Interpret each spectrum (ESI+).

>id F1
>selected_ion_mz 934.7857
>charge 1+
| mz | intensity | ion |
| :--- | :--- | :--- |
| 934.7851 | 100 | C60H104NO6+ precursor |
| 852.7098 | 27 | C54H94NO6+ loss of C6H10 |
| 589.5188 | 16 | C38H69O4+ |
| 917.7537 | 7 | C60H101O6+ loss of NH3 |
| 601.5212 | 5 |  |
| 635.5004 | 4 | C42H67O4+ |
| 637.5189 | 4 | C42H69O4+ |
| 649.5098 | 2 |  |
| 647.5024 | 2 | C43H67O4+ |
| 851.7033 | 2 |  |
| 615.5305 | 1 | C40H71O4+ |
| 587.4984 | 1 |  |
| 311.2387 | 1 |  |
| 621.4834 | 1 |  |
| 575.4976 | 1 |  |
| 561.4836 | 1 |  |
| 649.5401 | 1 |  |
| 339.2865 | 1 |  |
| 293.2235 | 1 |  |
| 661.5093 | 1 |  |
| 587.5241 | 1 |  |
//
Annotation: Composition C60H104NO6+; not identified further. Likely class: Glycerolipids. Confidence 0.99. Retention time: 10.1 min.

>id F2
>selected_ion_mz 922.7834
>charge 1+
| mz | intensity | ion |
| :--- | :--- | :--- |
| 922.7836 | 100 | C59H104NO6+ precursor |
| 601.5176 | 50 | C39H69O4+ |
| 905.7602 | 39 | C59H101O6+ loss of NH3 |
| 625.5181 | 31 | C41H69O4+ |
| 575.5027 | 30 | C37H67O4+ |
| 623.5033 | 28 | C41H67O4+ |
| 649.5179 | 24 | C43H69O4+ |
| 603.5333 | 16 | C39H71O4+ |
| 339.2893 | 6 | C21H39O3+ |
| 651.5341 | 6 | C43H71O4+ |
| 313.2573 | 5 |  |
| 287.2371 | 5 | C20H31O+ |
| 577.5165 | 5 | C37H69O4+ |
| 337.2743 | 5 | C21H37O3+ |
| 599.5024 | 4 | C39H67O4+ |
| 887.7480 | 4 | C59H99O5+ loss of H2O + NH3 |
| 269.2269 | 3 | C20H29+ |
| 919.8342 | 3 |  |
| 203.1788 | 3 | C15H23+ |
| 549.4827 | 2 |  |
| 295.2433 | 2 |  |
| 201.1630 | 2 |  |
| 285.2214 | 1 |  |
| 263.2368 | 1 |  |
| 265.2518 | 1 |  |
| 627.5380 | 1 |  |
| 573.4884 | 1 |  |
| 369.2782 | 1 |  |
| 311.2457 | 1 |  |
| 267.2105 | 1 |  |
| 175.1469 | 1 |  |
| 641.5198 | 1 |  |
| 133.1013 | 1 |  |
| 189.1646 | 1 |  |
| 215.1797 | 1 |  |
| 135.1166 | 1 |  |
//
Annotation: Lipid: TG 56:7 (C59H100O6, [M+NH4]+). Sum composition; the individual chains are not resolved. Retention time: 10.2 min.

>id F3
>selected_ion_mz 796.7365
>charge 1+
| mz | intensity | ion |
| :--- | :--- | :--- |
| 523.4717 | 100 | C33H63O4+ |
| 551.5028 | 74 | C35H67O4+ |
| 796.7385 | 50 | C49H98NO6+ precursor |
| 239.2374 | 3 |  |
| 495.4419 | 2 |  |
| 794.2020 | 2 |  |
| 211.2056 | 2 |  |
| 521.8056 | 2 |  |
//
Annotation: triacylglycerol; TG 46:0; C49H94O6; [M+NH4]+. Retention time: 10.3 min.

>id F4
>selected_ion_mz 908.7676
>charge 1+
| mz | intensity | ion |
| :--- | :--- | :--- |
| 908.7687 | 100 | C58H102NO6+ precursor |
| 575.5013 | 14 | C37H67O4+ |
| 826.6929 | 10 | C52H92NO6+ loss of C6H10 |
| 891.7399 | 10 | C58H99O6+ loss of NH3 |
| 611.4990 | 6 | C40H67O4+ |
| 635.5031 | 6 | C42H67O4+ |
| 563.5023 | 5 | C36H67O4+ |
| 589.5179 | 4 | C38H69O4+ |
| 587.5005 | 3 | C38H67O4+ |
| 609.4854 | 2 | C40H65O4+ |
| 623.5045 | 2 | C41H67O4+ |
| 637.5203 | 2 | C42H69O4+ |
| 561.4830 | 1 |  |
| 313.2732 | 1 | C19H37O3+ |
| 601.5123 | 1 |  |
| 599.5034 | 1 | C39H67O4+ |
| 299.2382 | 1 | C21H31O+ |
| 621.4797 | 1 |  |
| 337.2755 | 1 |  |
| 905.8613 | 1 |  |
| 649.5261 | 1 |  |
| 281.2244 | 1 | C21H29+ |
| 873.7241 | 1 |  |
//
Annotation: Composition C58H102NO6+; not identified further. Confidence 0.98. Retention time: 10.1 min.

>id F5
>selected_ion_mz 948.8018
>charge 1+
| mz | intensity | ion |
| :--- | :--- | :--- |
| 948.7984 | 100 | C61H106NO6+ precursor |
| 603.5326 | 51 | C39H71O4+ |
| 649.5173 | 29 | C43H69O4+ |
| 601.5173 | 17 | C39H69O4+ |
| 931.7742 | 17 | C61H103O6+ loss of NH3 |
| 651.5314 | 5 | C43H71O4+ |
| 339.2875 | 4 | C21H39O3+ |
| 311.2365 | 4 | C22H31O+ |
| 575.4979 | 3 |  |
| 293.2259 | 2 |  |
| 945.7734 | 2 |  |
| 675.5320 | 2 |  |
| 265.2518 | 1 |  |
| 627.5334 | 1 |  |
| 913.7603 | 1 |  |
| 313.2518 | 1 |  |
| 629.5492 | 1 |  |
| 625.5184 | 1 |  |
| 647.5002 | 1 |  |
| 866.7292 | 1 |  |
| 337.2733 | 1 |  |
| 295.2405 | 1 |  |
| 227.1783 | 1 |  |
//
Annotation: triacylglycerol; TG 58:8; C61H102O6; [M+NH4]+. Sum composition; the individual chains are not resolved. Retention time: 10.2 min.

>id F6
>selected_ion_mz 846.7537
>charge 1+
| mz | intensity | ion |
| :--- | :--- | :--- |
| 575.5004 | 100 | C37H67O4+ |
| 846.7527 | 76 | C53H100NO6+ precursor |
| 547.4697 | 68 | C35H63O4+ |
| 573.4852 | 58 | C37H65O4+ |
| 549.4857 | 53 | C35H65O4+ |
| 829.7271 | 26 | C53H97O6+ loss of NH3 |
| 601.5181 | 24 | C39H69O4+ |
| 603.5330 | 5 | C39H71O4+ |
| 844.0508 | 4 |  |
| 237.2208 | 4 | C16H29O+ |
| 263.2362 | 4 |  |
| 811.7142 | 4 |  |
| 311.2577 | 3 |  |
| 577.5153 | 3 |  |
| 265.2523 | 2 |  |
| 339.2883 | 2 |  |
| 313.2724 | 2 |  |
| 219.2093 | 1 |  |
| 135.1162 | 1 |  |
| 245.2266 | 1 |  |
| 121.1009 | 1 |  |
//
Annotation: Level 3: TG 50:3 | C53H96O6 | [M+NH4]+. Sum composition; the individual chains are not resolved. Retention time: 10.1 min.

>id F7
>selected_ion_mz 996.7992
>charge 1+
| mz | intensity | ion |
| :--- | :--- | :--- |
| 996.7936 | 100 | C65H106NO6+ precursor |
| 651.5421 | 16 | C39H73NO6+• |
| 649.5168 | 10 | C43H69O4+ |
| 623.5011 | 2 | C41H67O4+ |
| 851.7286 | 2 | C59H95O3+ loss of C6H11NO3 |
| 852.7205 | 2 | C58H94NO3+ loss of C7H12O3 |
| 168.1192 | 2 |  |
| 601.5121 | 2 |  |
| 979.7078 | 2 |  |
| 979.7709 | 2 | C65H103O6+ loss of NH3 |
| 601.5417 | 1 |  |
| 979.8138 | 1 |  |
| 697.4984 | 1 |  |
| 993.5939 | 1 |  |
| 979.7443 | 1 |  |
| 677.5532 | 1 |  |
| 878.7227 | 1 | C56H96NO6+ loss of C9H10 |
| 576.5078 | 1 |  |
| 116.1446 | 1 |  |
| 549.4836 | 1 | C35H65O4+ |
| 339.2867 | 1 |  |
| 601.5270 | 1 |  |
| 575.4998 | 1 | C37H67O4+ |
| 846.7711 | 1 | C57H100NO3+ loss of C8H6O3 |
| 653.5585 | 1 |  |
| 574.4980 | 1 | C40H64NO+ |
| 433.3120 | 1 | C30H41O2+ |
| 697.5375 | 1 |  |
| 313.2775 | 1 |  |
//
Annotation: Composition C65H106NO6+; not identified further. Likely class: Glycerolipids. Confidence 0.96. Retention time: 10.1 min.

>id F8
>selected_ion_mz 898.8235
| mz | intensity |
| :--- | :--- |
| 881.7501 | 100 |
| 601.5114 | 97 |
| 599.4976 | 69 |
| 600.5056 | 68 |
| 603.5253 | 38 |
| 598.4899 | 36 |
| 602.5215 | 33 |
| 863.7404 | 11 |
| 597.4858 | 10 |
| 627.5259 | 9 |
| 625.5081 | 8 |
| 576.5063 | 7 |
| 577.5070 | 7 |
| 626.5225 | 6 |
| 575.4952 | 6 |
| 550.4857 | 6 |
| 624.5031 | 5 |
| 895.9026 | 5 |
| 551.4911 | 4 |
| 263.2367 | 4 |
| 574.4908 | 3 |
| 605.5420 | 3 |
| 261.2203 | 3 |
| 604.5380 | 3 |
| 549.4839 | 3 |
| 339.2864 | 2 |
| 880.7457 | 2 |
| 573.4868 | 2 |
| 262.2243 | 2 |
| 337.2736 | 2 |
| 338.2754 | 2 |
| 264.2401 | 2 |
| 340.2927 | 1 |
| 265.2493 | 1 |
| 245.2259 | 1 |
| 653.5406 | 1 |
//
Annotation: Unknown. Retention time: 10.1 min.

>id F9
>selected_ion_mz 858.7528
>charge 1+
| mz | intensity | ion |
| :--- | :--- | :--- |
| 858.7545 | 100 | C54H100NO6+ precursor |
| 561.4869 | 20 | C36H65O4+ |
| 601.5183 | 14 | C39H69O4+ |
| 599.5020 | 12 | C39H67O4+ |
| 841.7288 | 12 | C54H97O6+ loss of NH3 |
| 563.5017 | 8 | C36H67O4+ |
| 559.4709 | 8 | C36H63O4+ |
| 585.4862 | 8 | C38H65O4+ |
| 573.4873 | 8 | C37H65O4+ |
| 575.5014 | 7 | C37H67O4+ |
| 587.5011 | 6 | C38H67O4+ |
| 603.5320 | 2 | C39H71O4+ |
| 823.7131 | 2 | C54H95O5+ loss of H2O + NH3 |
| 571.4731 | 1 | C37H63O4+ |
| 337.2712 | 1 | C21H37O3+ |
| 577.5222 | 1 |  |
| 856.0068 | 1 |  |
| 589.5202 | 1 | C38H69O4+ |
| 537.4910 | 1 |  |
| 261.2209 | 1 | C18H29O+ |
| 339.2899 | 1 | C21H39O3+ |
| 851.7113 | 1 |  |
| 549.4846 | 1 |  |
| 263.2365 | 1 |  |
| 535.4727 | 1 |  |
//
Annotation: triacylglycerol; TG 51:4; C54H96O6; [M+NH4]+. Sum composition; the individual chains are not resolved. Retention time: 10.1 min.

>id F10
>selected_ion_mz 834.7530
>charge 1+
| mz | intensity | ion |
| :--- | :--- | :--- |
| 834.7555 | 100 | C52H100NO6+ precursor |
| 561.4888 | 35 | C36H65O4+ |
| 575.5037 | 28 | C37H67O4+ |
| 537.4880 | 24 | C34H65O4+ |
| 577.5173 | 16 | C37H69O4+ |
| 563.5011 | 10 | C36H67O4+ |
| 535.4736 | 10 | C34H63O4+ |
| 549.4880 | 7 | C35H65O4+ |
| 551.5034 | 4 | C35H67O4+ |
| 589.5231 | 3 |  |
| 547.4736 | 3 | C35H63O4+ |
| 184.0733 | 3 |  |
| 817.7358 | 2 |  |
| 313.2740 | 1 |  |
| 263.2349 | 1 |  |
| 339.2881 | 1 |  |
| 523.4775 | 1 |  |
| 579.5334 | 1 |  |
| 832.0917 | 1 |  |
//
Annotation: triacylglycerol; TG 49:2; C52H96O6; [M+NH4]+. Retention time: 10.3 min.

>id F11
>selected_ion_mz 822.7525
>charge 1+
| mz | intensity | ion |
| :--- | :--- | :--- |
| 549.4860 | 100 | C35H65O4+ |
| 551.5019 | 60 | C35H67O4+ |
| 577.5174 | 55 | C37H69O4+ |
| 523.4708 | 52 | C33H63O4+ |
| 822.7531 | 48 | C51H100NO6+ precursor |
| 805.7285 | 7 | C51H97O6+ loss of NH3 |
| 239.2373 | 5 | C16H31O+ |
| 551.0271 | 5 |  |
| 820.1301 | 4 |  |
| 313.2747 | 3 |  |
| 521.4571 | 3 |  |
| 237.2220 | 3 |  |
| 547.7399 | 2 |  |
| 265.2538 | 2 |  |
| 550.4686 | 2 |  |
| 211.2064 | 2 |  |
| 550.8384 | 1 |  |
//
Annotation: [M+NH4]+ of TG 48:1, C51H96O6 (rule-based lipid annotation). Retention time: 10.3 min.

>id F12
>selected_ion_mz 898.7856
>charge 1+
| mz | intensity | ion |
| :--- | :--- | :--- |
| 601.5147 | 100 | C39H69O4+ |
| 881.7548 | 91 | C57H101O6+ loss of NH3 |
| 599.4998 | 82 | C39H67O4+ |
| 898.7819 | 79 | C57H104NO6+ precursor |
| 603.5282 | 31 |  |
| 863.7474 | 17 | C57H99O5+ loss of H2O + NH3 |
| 575.5023 | 11 | C37H67O4+ |
| 263.2357 | 10 | C18H31O+ |
| 625.5162 | 9 | C41H69O4+ |
| 339.2886 | 8 | C21H39O3+ |
| 895.9163 | 7 |  |
| 337.2729 | 7 | C21H37O3+ |
| 627.5334 | 7 | C41H71O4+ |
| 261.2204 | 6 | C18H29O+ |
| 265.2514 | 5 | C18H33O+ |
| 245.2255 | 4 |  |
| 319.2626 | 3 |  |
| 573.4867 | 3 |  |
| 525.4656 | 3 |  |
| 617.5133 | 3 |  |
| 597.4866 | 3 |  |
| 552.5053 | 3 |  |
| 553.5081 | 2 |  |
| 602.5480 | 2 |  |
| 602.9359 | 2 |  |
| 543.4745 | 2 |  |
| 769.6402 | 2 |  |
| 601.1054 | 2 |  |
| 603.1183 | 2 |  |
| 615.5212 | 2 |  |
| 783.6606 | 2 |  |
| 317.2463 | 2 |  |
| 243.2102 | 2 |  |
| 135.1163 | 1 |  |
| 597.5934 | 1 |  |
| 527.4811 | 1 |  |
//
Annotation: [M+NH4]+ of TG 54:5, C57H100O6 (rule-based lipid annotation). Retention time: 10.2 min.

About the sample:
Species: Mus musculus
Sample metadata: method: positive mode; material: tibialis anterior skeletal muscle; genotype: wild type
Data set: Metabolomics Workbench ST000753 - GNPS - Comparison of the metabolome and lipidome of wild type and mdx/mTR mice
Tags: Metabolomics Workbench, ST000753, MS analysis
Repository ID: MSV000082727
